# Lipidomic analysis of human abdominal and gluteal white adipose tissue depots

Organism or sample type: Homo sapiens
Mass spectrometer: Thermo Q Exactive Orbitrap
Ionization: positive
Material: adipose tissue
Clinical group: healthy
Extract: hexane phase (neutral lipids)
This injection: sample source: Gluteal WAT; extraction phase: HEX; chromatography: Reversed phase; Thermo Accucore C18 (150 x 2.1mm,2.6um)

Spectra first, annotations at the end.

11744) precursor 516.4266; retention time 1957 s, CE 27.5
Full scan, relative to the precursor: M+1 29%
57.0707;62% <C4H9+>|67.0550;11% <C5H7+>|69.0705;3%|71.0863;15% <C5H11+>|81.0706;12% <C6H9+>
85.1018;11% <C6H13+>|90.9772;71%|95.0861;14% <C7H11+>|96.9649;6%|106.9510;4%
107.9672;48%|108.9490;6%|109.1017;16% <C8H13+>|127.1120;62% <C8H15O+>|137.1325;3%
145.1225;22% <C8H17O2+>|155.1432;21% <C10H19O+>|158.9643;90%|173.1540;8% <C10H21O2+>|175.9543;15%
176.0660;6%|205.1804;5% <C11H25O3+>|226.9516;64%|227.9551;6%|243.9420;25%
244.9244;4%|327.2532;58% <C19H35O4+>|355.2846;100% <C21H39O4+>
11749) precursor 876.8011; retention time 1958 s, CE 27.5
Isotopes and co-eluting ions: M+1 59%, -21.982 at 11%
67.0550;14% <C5H7+>|69.0706;18% <C5H9+>|71.0863;14% <C5H11+>|81.0705;25% <C6H9+>|83.0862;25% <C6H11+>
85.1018;11% <C6H13+>|93.0704;4% <C7H9+>|95.0861;36% <C7H11+>|97.1017;19% <C7H13+>|107.0860;4% <C8H11+>
109.1016;21% <C8H13+>|111.1173;11% <C8H15+>|121.1015;17%|123.1172;11%|125.1329;3%
135.1170;17%|137.1327;6% <C10H17+>|149.1326;8%|151.1483;4% <C11H19+>|165.1641;4%
226.9516;4%|239.2371;6% <C16H31O+>|247.2423;8% <C18H31+>|265.2528;22% <C18H33O+>|313.2741;3%
339.2896;5% <C21H39O3+>|577.5195;100% <C37H69O4+>|603.5354;51% <C39H71O4+>
11751) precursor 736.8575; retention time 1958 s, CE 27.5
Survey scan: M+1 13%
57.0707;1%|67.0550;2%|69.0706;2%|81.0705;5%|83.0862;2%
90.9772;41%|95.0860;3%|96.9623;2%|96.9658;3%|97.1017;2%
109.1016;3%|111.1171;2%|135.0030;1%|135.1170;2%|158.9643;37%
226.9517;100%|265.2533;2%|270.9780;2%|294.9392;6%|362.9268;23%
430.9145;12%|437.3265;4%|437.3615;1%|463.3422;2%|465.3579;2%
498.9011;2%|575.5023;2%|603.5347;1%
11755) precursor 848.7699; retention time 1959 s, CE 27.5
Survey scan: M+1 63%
67.0550;24% <C5H7+>|69.0706;26% <C5H9+>|71.0863;23% <C5H11+>|81.0705;43% <C6H9+>|83.0862;39% <C6H11+>
85.1018;17% <C6H13+>|93.0704;6% <C7H9+>|95.0861;52% <C7H11+>|96.9632;7%|97.1017;30% <C7H13+>
107.0860;7% <C8H11+>|109.1016;34% <C8H13+>|111.1173;14% <C8H15+>|121.1015;23%|123.1172;16%
135.1171;25%|137.1327;13% <C10H17+>|149.1327;11%|151.1484;7% <C11H19+>|237.2216;10% <C16H29O+>
239.2374;7% <C16H31O+>|247.2425;9% <C18H31+>|265.2527;19% <C18H33O+>|549.4883;100% <C35H65O4+>|551.5031;7%
575.5041;63% <C37H67O4+>|577.5194;51% <C37H69O4+>|603.5355;19% <C39H71O4+>
11775) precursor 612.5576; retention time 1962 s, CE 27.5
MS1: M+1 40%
57.0708;25% <C4H9+>|67.0550;12% <C5H7+>|69.0706;16% <C5H9+>|71.0862;19% <C5H11+>|81.0706;31% <C6H9+>
83.0861;24% <C6H11+>|85.1018;20% <C6H13+>|89.0603;12%|90.9772;36%|95.0861;38% <C7H11+>
96.9650;23%|97.1017;24% <C7H13+>|109.1016;29% <C8H13+>|111.1172;9% <C8H15+>|121.1016;12%
123.1171;15%|133.0863;7%|135.1171;12%|136.9614;10%|158.9643;30%
204.9573;9%|226.9516;31%|247.2424;8% <C18H31+>|265.2534;12% <C18H33O+>|272.9451;38%
313.2740;100% <C19H37O3+>|339.2896;98% <C21H39O3+>|577.5197;81% <C37H69O4+ (loss of H2O + NH3)>
11776) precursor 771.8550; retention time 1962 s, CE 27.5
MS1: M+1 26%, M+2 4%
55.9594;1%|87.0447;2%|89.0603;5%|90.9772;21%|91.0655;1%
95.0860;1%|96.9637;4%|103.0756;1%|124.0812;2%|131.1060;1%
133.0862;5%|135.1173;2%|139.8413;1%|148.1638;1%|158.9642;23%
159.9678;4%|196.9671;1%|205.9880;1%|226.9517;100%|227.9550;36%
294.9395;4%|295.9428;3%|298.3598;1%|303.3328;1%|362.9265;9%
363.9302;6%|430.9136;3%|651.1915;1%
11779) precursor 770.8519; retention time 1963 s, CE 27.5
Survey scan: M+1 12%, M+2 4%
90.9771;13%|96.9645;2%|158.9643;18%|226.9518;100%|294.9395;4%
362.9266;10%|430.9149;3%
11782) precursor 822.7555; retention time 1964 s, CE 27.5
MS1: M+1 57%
57.0707;37% <C4H9+>|67.0550;19% <C5H7+>|69.0706;20% <C5H9+>|71.0863;38% <C5H11+>|81.0706;36% <C6H9+>
83.0862;30% <C6H11+>|85.1018;26% <C6H13+>|90.9772;6%|95.0861;58% <C7H11+>|96.9653;9%
97.1018;25% <C7H13+>|109.1017;35% <C8H13+>|111.1173;14% <C8H15+>|121.1015;14%|123.1172;22%
135.1172;15%|137.1328;9% <C10H17+>|211.2059;10% <C14H27O+>|226.9515;7%|239.2374;9% <C16H31O+>
265.2531;13% <C18H33O+>|346.8896;7%|414.8765;7%|521.4570;5% <C33H61O4+>|523.4728;71% <C33H63O4+>
549.4886;100% <C35H65O4+>|551.5043;19% <C35H67O4+>|577.5199;55% <C37H69O4+>
11783) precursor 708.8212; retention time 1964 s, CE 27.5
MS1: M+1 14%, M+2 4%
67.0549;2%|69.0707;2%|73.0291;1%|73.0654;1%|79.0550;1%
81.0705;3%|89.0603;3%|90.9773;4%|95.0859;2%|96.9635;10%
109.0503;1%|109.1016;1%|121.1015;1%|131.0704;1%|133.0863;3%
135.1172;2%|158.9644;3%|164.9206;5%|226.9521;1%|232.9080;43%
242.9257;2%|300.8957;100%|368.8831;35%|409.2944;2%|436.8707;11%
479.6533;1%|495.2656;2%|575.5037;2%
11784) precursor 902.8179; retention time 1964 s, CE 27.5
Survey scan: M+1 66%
67.0550;13% <C5H7+>|67.0596;4%|69.0707;15% <C5H9+>|71.0863;4% <C5H11+>|81.0706;22% <C6H9+>
83.0862;19% <C6H11+>|85.1018;3%|93.0705;5% <C7H9+>|95.0861;25% <C7H11+>|97.1017;17% <C7H13+>
107.0859;4% <C8H11+>|109.1016;18% <C8H13+>|111.1172;9% <C8H15+>|121.1015;16%|123.1172;8%
135.1170;15%|137.1326;3%|149.1327;7%|151.1483;3%|153.1277;3%
163.1484;3%|226.9517;3%|247.2422;8% <C18H31+>|265.2529;21% <C18H33O+>|339.2895;6% <C21H39O3+>
601.5193;3%|603.5355;100% <C39H71O4+>|605.5505;3%
11785) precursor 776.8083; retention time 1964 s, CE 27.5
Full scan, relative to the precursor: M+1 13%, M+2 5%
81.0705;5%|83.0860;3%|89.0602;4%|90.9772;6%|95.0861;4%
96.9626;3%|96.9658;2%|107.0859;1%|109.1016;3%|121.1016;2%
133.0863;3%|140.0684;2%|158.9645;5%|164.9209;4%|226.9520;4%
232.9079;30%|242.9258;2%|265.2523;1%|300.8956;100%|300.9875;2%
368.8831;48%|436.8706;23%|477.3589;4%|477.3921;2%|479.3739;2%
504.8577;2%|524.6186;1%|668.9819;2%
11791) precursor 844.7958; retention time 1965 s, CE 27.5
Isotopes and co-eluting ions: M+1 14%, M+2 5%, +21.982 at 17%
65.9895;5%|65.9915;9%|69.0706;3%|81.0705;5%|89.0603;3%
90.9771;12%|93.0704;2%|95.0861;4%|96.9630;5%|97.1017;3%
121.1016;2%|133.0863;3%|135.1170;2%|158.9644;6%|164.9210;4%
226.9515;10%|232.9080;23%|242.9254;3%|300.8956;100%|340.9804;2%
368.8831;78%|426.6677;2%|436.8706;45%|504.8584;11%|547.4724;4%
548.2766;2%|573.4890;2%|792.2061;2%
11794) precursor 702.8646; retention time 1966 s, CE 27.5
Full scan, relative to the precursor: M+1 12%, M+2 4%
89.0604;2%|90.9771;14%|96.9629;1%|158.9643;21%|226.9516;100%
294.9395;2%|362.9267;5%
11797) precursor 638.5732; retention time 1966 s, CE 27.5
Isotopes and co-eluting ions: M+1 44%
57.0707;5% <C4H9+>|67.0550;6% <C5H7+>|69.0706;13% <C5H9+>|71.0862;4%|73.0291;3%
73.0655;3%|81.0705;15% <C6H9+>|83.0862;16% <C6H11+>|85.1017;3%|87.0447;5% <C4H7O2+>
89.0603;14%|93.0704;4%|95.0861;18% <C7H11+>|96.9647;11%|97.1016;13% <C7H13+>
107.0859;5% <C8H11+>|109.1016;10% <C8H13+>|111.1171;4%|121.1015;15%|123.1171;6%
133.0862;16%|135.1170;12%|149.1175;4%|149.1326;7%|247.2419;5%
265.2528;13% <C18H33O+>|339.2896;100% <C21H39O3+>|603.5356;43% <C39H71O4+ (loss of H2O + NH3)>
11799) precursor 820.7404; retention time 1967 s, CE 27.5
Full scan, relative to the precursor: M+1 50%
57.0707;32% <C4H9+>|67.0550;41% <C5H7+>|69.0706;41% <C5H9+>|71.0862;39% <C5H11+>|81.0705;62% <C6H9+>
83.0862;62% <C6H11+>|85.1018;29% <C6H13+>|93.0704;13% <C7H9+>|95.0861;93% <C7H11+>|97.1017;47% <C7H13+>
107.0860;11% <C8H11+>|109.1016;58% <C8H13+>|111.1173;21% <C8H15+>|121.1015;44%|123.1171;33%
135.1170;40%|137.1329;20% <C10H17+>|149.1328;18%|226.9516;12%|237.2217;23% <C16H29O+>
265.2526;27%|521.4566;100% <C33H61O4+>|523.4716;22%|547.4730;76% <C35H63O4+>|549.4885;92% <C35H65O4+>
575.5040;49% <C37H67O4+>|577.5183;22%|603.5357;18% <C39H71O4+>
11802) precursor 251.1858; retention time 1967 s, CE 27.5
57.0343;8% <C3H5O+>|57.0708;15% <C4H9+>|59.0500;100% <C3H7O+>|67.0549;9% <C5H7+>|69.0706;8% <C5H9+>
71.0861;6% <C5H11+>|81.0705;13% <C6H9+>|83.0861;14% <C6H11+>|85.0654;6% <C5H9O+>|87.0811;6% <C5H11O+>
89.0603;54% <C4H9O2+>|93.0704;11% <C7H9+>|95.0861;17% <C7H11+>|98.9847;46%|101.0966;39% <C6H13O+>
107.0707;6% <C4H11O3+>|107.0860;9% <C8H11+>|109.1016;9% <C8H13+>|117.0914;19% <C6H13O2+>|121.1016;14%
133.0862;13% <C6H13O3+>|135.0808;8% <C9H11O+>|135.1172;10%|149.1175;7%|159.0419;12%
191.1796;6%|215.1796;7%|233.1900;9%
11803) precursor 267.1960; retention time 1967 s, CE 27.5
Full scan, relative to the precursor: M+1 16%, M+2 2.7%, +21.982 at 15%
57.0708;35% <C4H9+>|69.0707;47% <C5H9+>|71.0863;28% <C5H11+>|81.0706;48% <C6H9+>|83.0862;32% <C6H11+>
95.0861;76% <C7H11+>|96.9639;53%|98.9846;90%|107.0858;27% <C8H11+>|109.0652;47% <C7H9O+>
109.1016;43% <C8H13+>|119.0858;30% <C9H11+>|121.1014;36%|125.0964;28% <C8H13O+>|133.1014;41% <C10H13+>
137.0599;29% <C8H9O2+>|137.0964;33% <C9H13O+>|139.1117;45% <C9H15O+>|147.1171;46% <C11H15+>|161.1326;26% <C12H17+>
165.1277;27% <C11H17O+>|189.1635;48%|203.1797;35% <C15H23+ (loss of CH2O2 + H2O)>|213.1640;31% <C16H21+ (loss of 3 H2O)>|221.1901;37% <C15H25O+ (loss of CH2O2)>
231.1744;39% <C16H23O+ (loss of 2 H2O)>|249.1852;100% <C16H25O2+ (loss of H2O)>|267.1956;57% <precursor>
11805) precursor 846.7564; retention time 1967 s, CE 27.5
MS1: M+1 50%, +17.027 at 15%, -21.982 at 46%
67.0550;37% <C5H7+>|69.0706;39% <C5H9+>|71.0862;20% <C5H11+>|81.0706;78% <C6H9+>|83.0862;54% <C6H11+>
85.1019;14% <C6H13+>|89.0602;31%|90.9772;13%|95.0861;68% <C7H11+>|97.1017;41% <C7H13+>
107.0860;12% <C8H11+>|109.1016;48% <C8H13+>|111.1171;19% <C8H15+>|121.1014;40%|123.1172;26%
133.0862;22%|135.1171;50%|137.1328;12% <C10H17+>|149.1327;18%|226.9521;17%
237.2215;24% <C16H29O+>|265.2527;22% <C18H33O+>|547.4730;100% <C35H63O4+>|549.4885;63% <C35H65O4+>|573.4866;26%
575.5040;94% <C37H67O4+>|601.5193;26% <C39H69O4+>|603.5353;14% <C39H71O4+>
11812) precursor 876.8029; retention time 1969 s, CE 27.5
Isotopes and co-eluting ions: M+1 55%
67.0547;14% <C5H7+>|69.0703;16% <C5H9+>|71.0863;13% <C5H11+>|81.0705;25% <C6H9+>|83.0862;24% <C6H11+>
85.1018;10% <C6H13+>|93.0704;4% <C7H9+>|95.0861;33% <C7H11+>|96.9633;4%|97.1017;19% <C7H13+>
107.0860;5% <C8H11+>|109.1016;19% <C8H13+>|111.1172;10% <C8H15+>|121.1015;15%|123.1172;10%
135.1171;16%|137.1327;6% <C10H17+>|149.1327;7%|151.1483;4% <C11H19+>|165.1640;3%
239.2372;5% <C16H31O+>|247.2423;8% <C18H31+>|265.2528;22% <C18H33O+>|313.2741;3%|339.2900;3%
576.5070;3%|577.5197;100% <C37H69O4+>|603.5353;54% <C39H71O4+>
11813) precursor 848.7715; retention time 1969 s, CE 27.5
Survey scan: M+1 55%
67.0550;26% <C5H7+>|69.0706;26% <C5H9+>|71.0863;24% <C5H11+>|81.0706;44% <C6H9+>|83.0862;36% <C6H11+>
85.1019;15% <C6H13+>|89.0604;11%|95.0861;56% <C7H11+>|96.9630;7%|97.1017;30% <C7H13+>
107.0860;7% <C8H11+>|109.1016;33% <C8H13+>|111.1172;17% <C8H15+>|121.1015;28%|123.1172;19%
133.0863;6%|135.1170;25%|137.1326;10% <C10H17+>|149.1328;11%|237.2215;13% <C16H29O+>
239.2374;7% <C16H31O+>|247.2425;6% <C18H31+>|265.2528;20% <C18H33O+>|549.4884;100% <C35H65O4+>|551.5028;6%
575.5039;61% <C37H67O4+>|577.5195;46% <C37H69O4+>|603.5353;17% <C39H71O4+>

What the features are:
11744 (516.4266): Likely formula C29H54O6 ([M+NH4]+, ion C29H58NO6+). Class: Glycerolipids. Confidence 1.00.
11749 (876.8011): Lipid: TG 52:2 (C55H102O6, [M+NH4]+).
11751 (736.8575): Unknown.
11755 (848.7699): Lipid: TG 50:2 (C53H98O6, [M+NH4]+). Only the total of carbons and double bonds is known.
11775 (612.5576): Level 3: DG 16:0_18:1 | C37H70O5 | [M+NH4]+. Chain lengths come from the fragments; sn-positions and double-bond positions are open.
11776 (771.8550): No annotation.
11779 (770.8519): Unknown.
11782 (822.7555): triacylglycerol; TG 48:1; C51H96O6; [M+NH4]+.
11783 (708.8212): Not annotated.
11784 (902.8179): Lipid: TG 54:3 (C57H104O6, [M+NH4]+).
11785 (776.8083): Unknown.
11791 (844.7958): Unknown.
11794 (702.8646): No annotation.
11797 (638.5732): Level 3: DG 18:1_18:1 | C39H72O5 | [M+NH4]+.
11799 (820.7404): Lipid: TG 48:2 (C51H94O6, [M+NH4]+).
11802 (251.1858): Likely formula C12H26O5 ([M+H]+, ion C12H27O5+). Confidence 0.98.
11803 (267.1960): The ion is C16H27O3+. Confidence 0.98.
11805 (846.7564): [M+NH4]+ of TG 50:3, C53H96O6 (rule-based lipid annotation). Only the total of carbons and double bonds is known.
11812 (876.8029): Level 3: TG 52:2 | C55H102O6 | [M+NH4]+.
11813 (848.7715): [M+NH4]+ of TG 50:2, C53H98O6 (rule-based lipid annotation). Only the total of carbons and double bonds is known.
